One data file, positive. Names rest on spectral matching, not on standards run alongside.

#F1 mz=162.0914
[155.061, 2]
[145.066, 3]
[144.081, 100] "C10H10N+"
[143.073, 18] "C10H9N+•"
[132.960, 2]
[120.979, 2]
[117.070, 26] "C9H9+"
[116.973, 6]
[115.055, 7] "C9H7+"
[106.964, 3]
[105.004, 2]
[102.968, 3]
[88.953, 8]
[84.961, 6]
Identity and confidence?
Likely formula C10H11NO ([M+H]+, ion C10H12NO+). Class: Indoles and derivatives. (p = 0.94). Elutes at 533 s.
Chance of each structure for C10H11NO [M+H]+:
Indole-3-ethanol, OCCc1c[nH]c2ccccc12, p=0.31
2-(2H-isoindol-5-yl)ethanol, OCCc1ccc2c[nH]cc2c1, p=0.03
something else, p=0.66

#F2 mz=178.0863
[160.076, 72] "C10H10NO+"
[142.065, 38] "C10H8N+"
[140.050, 9]
[132.081, 100] "C9H10N+"
[132.045, 71] "C8H6NO+"
[120.081, 3]
[118.968, 4]
[118.065, 20] "C8H8N+"
[117.058, 23] "C8H7N+•"
[116.050, 4]
[115.054, 36] "C9H7+"
[106.066, 6] "C7H8N+"
[104.050, 3]
[84.960, 12]
Best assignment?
Likely formula C10H11NO2 ([M+H]+, ion C10H12NO2+). (p = 0.96). Elutes at 411 s.
Chance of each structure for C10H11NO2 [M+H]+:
3-hydroxy-1,3,4,5-tetrahydro-1-benzazepin-2-one, O=C1Nc2ccccc2CCC1O, p=0.14
3-(2-hydroxyethyl)-1,3-dihydroindol-2-one, O=C1Nc2ccccc2C1CCO, p=0.04
something else, p=0.82

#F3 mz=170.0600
[170.060, 43] "C11H8NO+ (precursor)"
[142.065, 32] "C10H8N+"
[115.054, 100] "C9H7+"
[93.058, 11]
[92.050, 6]
Best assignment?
Ion formula C11H8NO+; adduct and structure open. Possibly formed in the source. (p = 1.00). Elutes at 287 s.

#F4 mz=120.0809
[120.081, 24] "C8H10N+ (precursor)"
[105.046, 8]
[103.055, 100] "C8H7+"
[95.050, 20]
[93.070, 7] "C7H9+"
[91.055, 14] "C7H7+"
What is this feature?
Ion formula C8H10N+; adduct and structure open. (p = 1.00). Elutes at 211 s.

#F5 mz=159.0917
[159.092, 15] "C10H11N2+ (precursor)"
[143.073, 3]
[142.065, 27] "C10H8N+"
[140.050, 3]
[132.081, 100] "C9H10N+"
[130.065, 41] "C9H8N+"
[118.066, 3]
[117.058, 40] "C8H7N+•"
[116.050, 3]
[115.054, 34] "C9H7+"
[105.070, 4]
Best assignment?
Ion formula C10H11N2+; adduct and structure open. Class: Indoles and derivatives. Possibly formed in the source. (p = 1.00). Elutes at 287 s.

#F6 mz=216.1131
[182.062, 6]
[171.092, 15] "C11H11N2+"
[170.061, 5]
[156.081, 10] "C11H10N+"
[154.065, 14] "C11H8N+"
[144.081, 100] "C10H10N+"
[130.066, 3]
[129.071, 2]
Which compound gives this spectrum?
Likely formula C12H13N3O ([M+H]+, ion C12H14N3O+). (p = 0.97). Elutes at 314 s.
Chance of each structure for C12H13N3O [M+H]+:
2,3,4,9-tetrahydro-1H-pyrido[3,4-b]indole-3-carboxamide, NC(=O)C1Cc2c([nH]c3ccccc23)CN1, p=0.10
NC(=O)C1NCCc2c1[nH]c1ccccc21, p=0.10
something else, p=0.80

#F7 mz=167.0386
[167.039, 100] "C6H7N4S+ (precursor)"
[152.016, 45] "C5H4N4S+•"
[151.062, 2]
[140.028, 2] "C5H6N3S+"
[137.046, 4]
[134.059, 29] "C6H6N4+•"
[133.051, 3] "C6H5N4+"
[126.012, 50] "C4H4N3S+"
[125.005, 5]
[124.051, 7]
[121.051, 3] "C5H5N4+"
[119.036, 15] "C5H3N4+"
[99.002, 4] "C3H3N2S+"
What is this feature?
Neutral formula C6H6N4S ([M+H]+); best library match Thiopurine s-methylether, SMILES CSc1ncnc2[nH]cnc12. Class: Organoheterocyclic compounds / Imidazopyrimidines. Elutes at 406 s.

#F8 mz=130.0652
[130.065, 100] "C9H8N+ (precursor)"
[128.051, 4]
[105.046, 4]
[103.055, 30] "C8H7+"
[95.050, 11]
[76.960, 1]
[69.048, 1]
Best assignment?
Ion formula C9H8N+; adduct and structure open. (p = 1.00). Elutes at 478 s.

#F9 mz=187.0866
[170.060, 14] "C11H8NO+"
[155.061, 4]
[145.076, 34] "C9H9N2+"
[145.066, 5]
[144.081, 100] "C10H10N+"
[143.073, 11] "C10H9N+•"
[142.065, 10] "C10H8N+"
[132.068, 2]
[118.065, 23] "C8H8N+"
[117.070, 18] "C9H9+"
[115.054, 11] "C9H7+"
Best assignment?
Ion formula C11H11N2O+; adduct and structure open. (p = 1.00). Elutes at 287 s.

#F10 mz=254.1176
[236.110, 7]
[217.090, 7]
[208.114, 24]
[208.076, 100] "C14H10NO+"
[194.096, 43] "C14H12N+"
[159.085, 7]
[153.922, 6]
[137.156, 6]
[130.066, 9] "C9H8N+"
[115.055, 8] "C9H7+"
[98.975, 6]
[91.055, 22] "C7H7+"
[85.086, 7]
[53.984, 6]
Identity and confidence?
Ion formula C16H16NO2+; adduct and structure open. (p = 0.94). Elutes at 505 s.

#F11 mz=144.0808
[144.081, 100] "C10H10N+ (precursor)"
[142.066, 2]
[128.050, 4] "C9H6N+"
[127.055, 4] "C10H7+"
[118.066, 10] "C8H8N+"
[117.070, 48] "C9H9+"
[117.057, 9] "C8H7N+•"
[116.063, 2]
[116.050, 2] "C8H6N+"
[115.054, 25] "C9H7+"
[103.055, 4] "C8H7+"
[95.050, 2]
[91.055, 9] "C7H7+"
[84.960, 3]
What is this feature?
Ion formula C10H10N+; adduct and structure open. Class: Indoles and derivatives. (p = 1.00). Elutes at 287 s.

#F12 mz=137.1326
[122.975, 6]
[108.959, 25]
[105.004, 19]
[100.102, 4]
[95.087, 100] "C7H11+"
[95.083, 13]
[93.071, 19] "C7H9+"
[93.068, 5]
[91.055, 17]
[91.052, 4]
[90.949, 40]
[81.071, 79] "C6H9+"
[81.068, 12]
[79.055, 24] "C6H7+"
Best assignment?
Ion formula C10H17+; adduct and structure open. (p = 0.92). Elutes at 239 s.

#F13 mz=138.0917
[120.081, 59] "C8H10N+"
[105.046, 3]
[103.054, 100] "C8H7+"
[95.086, 6]
[95.050, 8] "C6H7O+"
[93.070, 14] "C7H9+"
[91.054, 10] "C7H7+ benzyl/tropylium"
[81.070, 6]
What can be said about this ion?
[M+H]+, C8H11NO, NCC(O)c1ccccc1, Phenylethanolamine [level 2]. (Organic nitrogen compounds / Organonitrogen compounds). Elutes at 205 s.

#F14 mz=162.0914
[155.061, 6]
[145.065, 5] "C10H9O+"
[144.081, 100] "C10H10N+"
[143.073, 17] "C10H9N+•"
[130.065, 5] "C9H8N+"
[117.070, 24] "C9H9+"
[115.055, 6] "C9H7+"
What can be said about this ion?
Likely formula C10H11NO ([M+H]+, ion C10H12NO+). Class: Indoles and derivatives. (p = 0.96). Elutes at 478 s.
Chance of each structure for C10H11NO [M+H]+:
Indole-3-ethanol, OCCc1c[nH]c2ccccc12, p=0.32
2-(2H-isoindol-5-yl)ethanol, OCCc1ccc2c[nH]cc2c1, p=0.03
something else, p=0.65

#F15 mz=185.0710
[185.071, 41] "C11H9N2O+ (precursor)"
[181.115, 5]
[157.076, 53] "C10H9N2+"
[156.069, 12] "C10H8N2+•"
[130.065, 100] "C9H8N+"
[116.973, 11]
[109.874, 6]
[93.084, 5]
[68.937, 5]
What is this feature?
Likely formula C11H8N2O ([M+H]+, ion C11H9N2O+). (p = 0.93). Elutes at 338 s.
Chance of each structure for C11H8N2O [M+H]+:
Fuberidazole, c1coc(-c2nc3ccccc3[nH]2)c1, p=0.15
1H-pyrrolo[3,2-c]quinolin-2-ol, Oc1cc2cnc3ccccc3c2[nH]1, p=0.03
something else, p=0.82

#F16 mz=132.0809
[132.081, 65] "C9H10N+ (precursor)"
[130.066, 9]
[117.057, 100] "C8H7N+•"
[115.054, 21] "C9H7+"
[105.071, 19] "C8H9+"
[105.004, 3]
[95.050, 3]
[91.055, 4]
Best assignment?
Ion formula C9H10N+; adduct and structure open. Possibly formed in the source. (p = 1.00). Elutes at 287 s.

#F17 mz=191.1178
[173.108, 3]
[160.076, 100] "C10H10NO+"
[142.066, 19] "C10H8N+"
[134.061, 3]
[132.960, 3]
[132.081, 52] "C9H10N+"
[132.045, 28] "C8H6NO+"
[130.066, 39] "C9H8N+"
[118.066, 11] "C8H8N+"
[115.055, 6] "C9H7+"
[108.959, 2]
Identity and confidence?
Likely formula C11H14N2O ([M+H]+, ion C11H15N2O+). Class: Indoles and derivatives. (p = 1.00). Elutes at 277 s.
Chance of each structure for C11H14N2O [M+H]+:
2-HO-NMT, CNCCC1C(=O)Nc2ccccc21, p=0.18
alline, CN1CCC2(O)c3ccccc3NC12, p=0.07
something else, p=0.75

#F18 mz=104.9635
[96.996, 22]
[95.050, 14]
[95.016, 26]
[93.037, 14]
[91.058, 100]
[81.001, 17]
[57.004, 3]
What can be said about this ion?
Unknown. Elutes at 301 s.

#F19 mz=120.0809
[120.082, 20] "C8H10N+ (precursor)"
[120.077, 4]
[105.004, 18]
[105.001, 4]
[103.054, 100] "C8H7+"
[95.050, 21]
[93.071, 7] "C7H9+"
[91.055, 19] "C7H7+"
[90.948, 4]
[86.993, 16]
[84.960, 22]
[75.929, 3]
[75.082, 4]
What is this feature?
Ion formula C8H10N+; adduct and structure open. This ion alone may not settle the call. (p = 0.93). Elutes at 263 s.

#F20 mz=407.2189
[204.113, 8] "C11H14N3O+"
[188.090, 5]
[187.087, 100] "C11H11N2O+"
[170.060, 4]
[160.095, 3]
[159.092, 92] "C10H11N2+"
[145.076, 15] "C9H9N2+"
[144.081, 22] "C10H10N+"
[132.081, 10] "C9H10N+"
[130.065, 2]
Identity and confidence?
Ion formula C22H27N6O2+; adduct and structure open. Class: Indoles and derivatives. (p = 0.99). Elutes at 287 s.
Chance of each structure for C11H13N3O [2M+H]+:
tryptophanamide, NC(=O)C(N)Cc1c[nH]c2ccccc12, p=0.30
something else, p=0.70

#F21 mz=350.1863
[219.113, 13] "C12H15N2O2+"
[187.124, 2]
[176.071, 9] "C10H10NO2+"
[148.076, 32] "C9H10NO+"
[145.085, 4]
[144.081, 100] "C10H10N+"
[134.061, 2]
[130.065, 4] "C9H8N+"
Identity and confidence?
Likely formula C21H23N3O2 ([M+H]+, ion C21H24N3O2+). (p = 0.99). Elutes at 454 s.

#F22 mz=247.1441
[247.144, 16] "C14H19N2O2+ (precursor)"
[229.134, 100] "C14H17N2O+"
[211.123, 96] "C14H15N2+"
[201.102, 26] "C12H13N2O+"
[199.123, 26] "C13H15N2+"
[196.100, 23] "C13H12N2+•"
[195.092, 15] "C13H11N2+"
[194.097, 16] "C14H12N+"
[185.107, 45] "C12H13N2+"
[183.092, 38] "C12H11N2+"
[170.097, 17] "C12H12N+"
[169.076, 13] "C11H9N2+"
[108.081, 34] "C7H10N+"
[104.050, 16] "C7H6N+"
Identity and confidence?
Ion formula C14H19N2O2+; adduct and structure open. Class: Azoles. (p = 1.00). Elutes at 502 s.

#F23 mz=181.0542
[181.054, 100] "C7H9N4S+ (precursor)"
[166.031, 67] "C6H6N4S+•"
[148.075, 28] "C7H8N4+•"
[140.028, 15] "C5H6N3S+"
[120.056, 4] "C6H6N3+"
[116.115, 5]
[113.017, 5] "C4H5N2S+"
[87.957, 5]
[50.019, 4]
What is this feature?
Likely formula C7H8N4S ([M+H]+, ion C7H9N4S+). (p = 0.98). Elutes at 235 s.
Chance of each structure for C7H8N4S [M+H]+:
9-methyl-6-methylsulfanylpurine, CSc1ncnc2c1ncn2C, p=0.24
7-methyl-6-methylsulfanylpurine, CSc1ncnc2ncn(C)c12, p=0.09
8-methyl-6-methylsulfanyl-7H-purine, CSc1ncnc2nc(C)[nH]c12, p=0.06
6-methyl-8-methylsulfanyl-7H-purine, CSc1nc2ncnc(C)c2[nH]1, p=0.05
something else, p=0.56

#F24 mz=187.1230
[163.906, 5]
[144.081, 100] "C10H10N+"
[86.082, 4]
[68.899, 4]
[57.061, 4]
Annotation?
Likely formula C12H14N2 ([M+H]+, ion C12H15N2+). (p = 0.98). Elutes at 369 s.
Chance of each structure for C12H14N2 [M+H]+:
Azepindole, c1ccc2c(c1)cc1n2CCCNC1, p=0.26
something else, p=0.74

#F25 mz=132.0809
[132.081, 55] "C9H10N+ (precursor)"
[130.065, 11]
[117.058, 100] "C8H7N+•"
[115.054, 32] "C9H7+"
[105.070, 16] "C8H9+"
[103.055, 3]
Annotation?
Ion formula C9H10N+; adduct and structure open. Class: Indoles and derivatives. (p = 1.00). Elutes at 334 s.

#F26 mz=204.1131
[187.087, 4] "C11H11N2O+"
[170.060, 15]
[160.095, 3]
[160.076, 11] "C10H10NO+"
[159.092, 100] "C10H11N2+ tryptophan immonium"
[145.076, 31] "C9H9N2+"
[144.081, 68] "C10H10N+"
[142.065, 13] "C10H8N+"
[132.081, 76] "C9H10N+ (piece *Cc1c[nH]c2ccccc12)"
[130.066, 19] "C9H8N+ indolylmethyl (quinolinium)"
[118.065, 5] "C8H8N+ (piece *c1c[nH]c2ccccc12)"
[117.070, 4]
[117.058, 3]
[115.055, 4] "C9H7+"
What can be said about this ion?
C11H13N3O, seen as [M+H]+. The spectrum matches tryptophanamide, NC(=O)C(N)Cc1c[nH]c2ccccc12 (MSI level 2). (Indoles and derivatives). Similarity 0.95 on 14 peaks. Elutes at 286 s.

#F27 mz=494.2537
[437.197, 9] "C26H29O6+"
[135.081, 10] "C9H11O+"
[119.086, 53] "C9H11+"
[107.086, 2]
[90.977, 3]
[80.050, 100] "C5H6N+"
Which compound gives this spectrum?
Level 4: C29H35NO6 | [M+H]+. Elutes at 582 s.

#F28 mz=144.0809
[144.081, 100] "C10H10N+ (precursor)"
[142.065, 1]
[134.060, 2]
[129.057, 1]
[128.062, 2]
[128.050, 5] "C9H6N+"
[127.054, 5] "C10H7+"
[118.065, 2]
[117.070, 48] "C9H9+"
[117.057, 9] "C8H7N+•"
[116.063, 1]
[116.050, 1]
[115.054, 24] "C9H7+"
[103.054, 4] "C8H7+"
Identity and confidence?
Ion formula C10H10N+; adduct and structure open. Class: Indoles and derivatives. (p = 0.98). Elutes at 334 s.

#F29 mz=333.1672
[333.168, 100] "C17H26NaO5+ (precursor)"
[306.137, 2]
[278.111, 2]
[277.105, 24] "C13H18NaO5+"
[139.867, 2]
[106.099, 2]
Which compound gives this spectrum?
Ion formula C17H26NaO5+; adduct and structure open. (p = 0.90). Elutes at 573 s.

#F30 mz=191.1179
[144.081, 100] "C10H10N+"
[132.082, 20] "C9H10N+"
[89.019, 4]
[86.075, 5]
[84.960, 19]
What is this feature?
Likely formula C11H14N2O ([M+H]+, ion C11H15N2O+). Class: Indoles and derivatives. (p = 0.90). Elutes at 388 s.
Chance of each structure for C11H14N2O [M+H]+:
2-(1H-indol-3-yl)-N-methoxyethanamine, CONCCc1c[nH]c2ccccc12, p=0.23
something else, p=0.77

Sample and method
MS platform: Thermo Fusion
Sample metadata: run type: standard; material: metabolite standards
Project: THSTI Mass Spectral Library for Metabolomics
Keywords: metabolomics, standards
